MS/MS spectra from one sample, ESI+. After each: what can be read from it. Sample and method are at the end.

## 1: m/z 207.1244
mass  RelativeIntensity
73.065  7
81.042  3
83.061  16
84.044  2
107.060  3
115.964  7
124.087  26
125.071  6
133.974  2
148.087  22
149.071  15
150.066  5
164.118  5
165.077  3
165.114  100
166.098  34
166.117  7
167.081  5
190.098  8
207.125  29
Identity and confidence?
Composition C10H15N4O+; not identified further. RT = 7.1 min.
Peaks: m/z 207.125 precursor; m/z 190.098 C10H12N3O+; m/z 166.098 C8H12N3O+; m/z 165.114 C8H13N4+; m/z 164.118 C9H14N3+; m/z 150.066 C7H8N3O+; m/z 149.071 C8H9N2O+; m/z 148.087 C8H10N3+; m/z 125.071 C6H9N2O+; m/z 124.087 C6H10N3+; m/z 83.061 C4H7N2+; m/z 73.065 C4H9O+

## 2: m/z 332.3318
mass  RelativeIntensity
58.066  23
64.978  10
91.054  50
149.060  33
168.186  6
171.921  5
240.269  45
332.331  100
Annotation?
[M]+ of C23H42N: Benzyl-dimethyl-tetradecylammonium, CCCCCCCCCCCCCC[N+](C)(C)Cc1ccccc1, or an isomer much like it. RT = 7.2 min.
Peaks: m/z 332.331 precursor; m/z 240.269 C16H34N+; m/z 91.054 C7H7+; m/z 58.066 C3H8N+
Ranked candidates for C23H42N [M]+: Benzyl-dimethyl-tetradecylammonium, CCCCCCCCCCCCCC[N+](C)(C)Cc1ccccc1: 46%; other: 54%

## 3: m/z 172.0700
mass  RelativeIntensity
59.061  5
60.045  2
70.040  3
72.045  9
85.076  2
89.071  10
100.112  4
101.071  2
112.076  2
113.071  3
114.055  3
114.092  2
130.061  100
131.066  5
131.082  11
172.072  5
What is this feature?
Likely formula C6H9N3O3 ([M+H]+, ion C6H10N3O3+). RT = 7.2 min.
Peaks: m/z 172.072 precursor; m/z 130.061 C4H8N3O2+; m/z 89.071 C3H9N2O+; m/z 72.045 C3H6NO+; m/z 59.061 C2H7N2+

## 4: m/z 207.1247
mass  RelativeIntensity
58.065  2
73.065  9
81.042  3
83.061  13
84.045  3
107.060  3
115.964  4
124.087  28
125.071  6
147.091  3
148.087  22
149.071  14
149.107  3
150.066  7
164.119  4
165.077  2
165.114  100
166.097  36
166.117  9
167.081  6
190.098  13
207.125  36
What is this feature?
Composition C10H15N4O+; not identified further. RT = 7.2 min.
Peaks: m/z 207.125 precursor; m/z 190.098 C10H12N3O+; m/z 166.097 C8H12N3O+; m/z 165.114 C8H13N4+; m/z 164.119 C9H14N3+; m/z 150.066 C7H8N3O+; m/z 149.071 C8H9N2O+; m/z 148.087 C8H10N3+; m/z 125.071 C6H9N2O+; m/z 124.087 C6H10N3+; m/z 83.061 C4H7N2+; m/z 73.065 C4H9O+

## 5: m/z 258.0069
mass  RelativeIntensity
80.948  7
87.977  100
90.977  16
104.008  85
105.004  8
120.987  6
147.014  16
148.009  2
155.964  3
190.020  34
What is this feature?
No annotation. RT = 7.3 min

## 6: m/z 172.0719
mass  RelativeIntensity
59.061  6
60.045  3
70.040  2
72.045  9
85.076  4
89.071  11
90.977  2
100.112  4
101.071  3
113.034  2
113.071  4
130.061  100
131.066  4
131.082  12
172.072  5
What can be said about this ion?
Likely formula C6H9N3O3 ([M+H]+, ion C6H10N3O3+). RT = 7.4 min.
Peaks: m/z 172.072 precursor; m/z 130.061 C4H8N3O2+; m/z 113.071 C5H9N2O+; m/z 89.071 C3H9N2O+; m/z 85.076 C4H9N2+; m/z 72.045 C3H6NO+; m/z 59.061 C2H7N2+
Ranked candidates for C6H9N3O3 [M+H]+: CC(=O)NC1CNC(=O)NC1=O (in silico): 9%; N-(4-methyl-2,5-dioxoimidazolidin-4-yl)acetamide, CC(=O)NC1(C)NC(=O)NC1=O: 8%; N-[(2,5-dioxoimidazolidin-4-yl)methyl]acetamide, CC(=O)NCC1NC(=O)NC1=O: 7%; N-(3-methyl-2,5-dioxoimidazolidin-4-yl)acetamide, CC(=O)NC1C(=O)NC(=O)N1C: 5%; other: 71%

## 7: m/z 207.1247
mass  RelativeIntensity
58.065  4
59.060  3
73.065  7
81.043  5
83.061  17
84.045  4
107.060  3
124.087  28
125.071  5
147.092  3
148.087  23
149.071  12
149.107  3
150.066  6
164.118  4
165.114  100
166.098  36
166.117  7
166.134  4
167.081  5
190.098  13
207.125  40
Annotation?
Composition C10H15N4O+; not identified further. RT = 7.4 min.
Peaks: m/z 207.125 precursor; m/z 190.098 C10H12N3O+; m/z 166.098 C8H12N3O+; m/z 165.114 C8H13N4+; m/z 150.066 C7H8N3O+; m/z 149.071 C8H9N2O+; m/z 148.087 C8H10N3+; m/z 125.071 C6H9N2O+; m/z 124.087 C6H10N3+; m/z 83.061 C4H7N2+; m/z 73.065 C4H9O+

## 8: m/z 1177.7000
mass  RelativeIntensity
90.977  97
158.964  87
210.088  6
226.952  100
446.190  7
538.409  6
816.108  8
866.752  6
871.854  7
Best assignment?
Not annotated. RT = 7.5 min

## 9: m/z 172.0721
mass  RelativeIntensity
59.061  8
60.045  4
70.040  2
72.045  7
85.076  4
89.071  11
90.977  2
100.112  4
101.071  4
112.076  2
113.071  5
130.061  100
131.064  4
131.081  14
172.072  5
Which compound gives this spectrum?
Likely formula C6H9N3O3 ([M+H]+, ion C6H10N3O3+). RT = 7.6 min.
Peaks: m/z 172.072 precursor; m/z 130.061 C4H8N3O2+; m/z 113.071 C5H9N2O+; m/z 89.071 C3H9N2O+; m/z 72.045 C3H6NO+; m/z 59.061 C2H7N2+
Ranked candidates for C6H9N3O3 [M+H]+: CC(=O)NC1CNC(=O)NC1=O (in silico): 9%; N-(4-methyl-2,5-dioxoimidazolidin-4-yl)acetamide, CC(=O)NC1(C)NC(=O)NC1=O: 8%; N-[(2,5-dioxoimidazolidin-4-yl)methyl]acetamide, CC(=O)NCC1NC(=O)NC1=O: 7%; N-(3-methyl-2,5-dioxoimidazolidin-4-yl)acetamide, CC(=O)NC1C(=O)NC(=O)N1C: 5%; other: 71%

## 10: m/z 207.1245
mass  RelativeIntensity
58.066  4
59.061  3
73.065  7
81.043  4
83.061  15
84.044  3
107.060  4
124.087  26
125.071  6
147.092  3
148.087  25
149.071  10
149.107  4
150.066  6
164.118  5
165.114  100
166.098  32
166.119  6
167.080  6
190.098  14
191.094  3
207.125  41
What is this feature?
Composition C10H15N4O+; not identified further. RT = 7.6 min.
Peaks: m/z 207.125 precursor; m/z 190.098 C10H12N3O+; m/z 166.098 C8H12N3O+; m/z 165.114 C8H13N4+; m/z 164.118 C9H14N3+; m/z 150.066 C7H8N3O+; m/z 149.107 C9H13N2+; m/z 149.071 C8H9N2O+; m/z 148.087 C8H10N3+; m/z 125.071 C6H9N2O+; m/z 124.087 C6H10N3+; m/z 107.060 C6H7N2+; m/z 83.061 C4H7N2+; m/z 73.065 C4H9O+

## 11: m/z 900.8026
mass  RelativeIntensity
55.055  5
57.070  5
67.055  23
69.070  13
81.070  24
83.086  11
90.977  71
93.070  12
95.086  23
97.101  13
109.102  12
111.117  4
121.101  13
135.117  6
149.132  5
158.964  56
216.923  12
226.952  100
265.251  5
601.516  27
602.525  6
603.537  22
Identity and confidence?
Lipid: TG 54:4 (C57H102O6, [M+NH4]+). Only the total of carbons and double bonds is known. RT = 7.7 min.
Peaks: m/z 603.537 C39H71O4+; m/z 601.516 C39H69O4+; m/z 149.132 C11H17+; m/z 135.117 C10H15+; m/z 121.101 C9H13+; m/z 109.102 C8H13+; m/z 97.101 C7H13+; m/z 95.086 C7H11+; m/z 93.070 C7H9+; m/z 83.086 C6H11+; m/z 81.070 C6H9+; m/z 69.070 C5H9+; m/z 67.055 C5H7+; m/z 57.070 C4H9+; m/z 55.055 C4H7+

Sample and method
Species: Rattus norvegicus
Acquired on: Q Exactive
Preparation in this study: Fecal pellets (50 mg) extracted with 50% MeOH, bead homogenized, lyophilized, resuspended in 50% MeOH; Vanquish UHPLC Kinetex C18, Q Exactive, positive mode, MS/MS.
Material: feces
Project: ONR RatStudy
Accession: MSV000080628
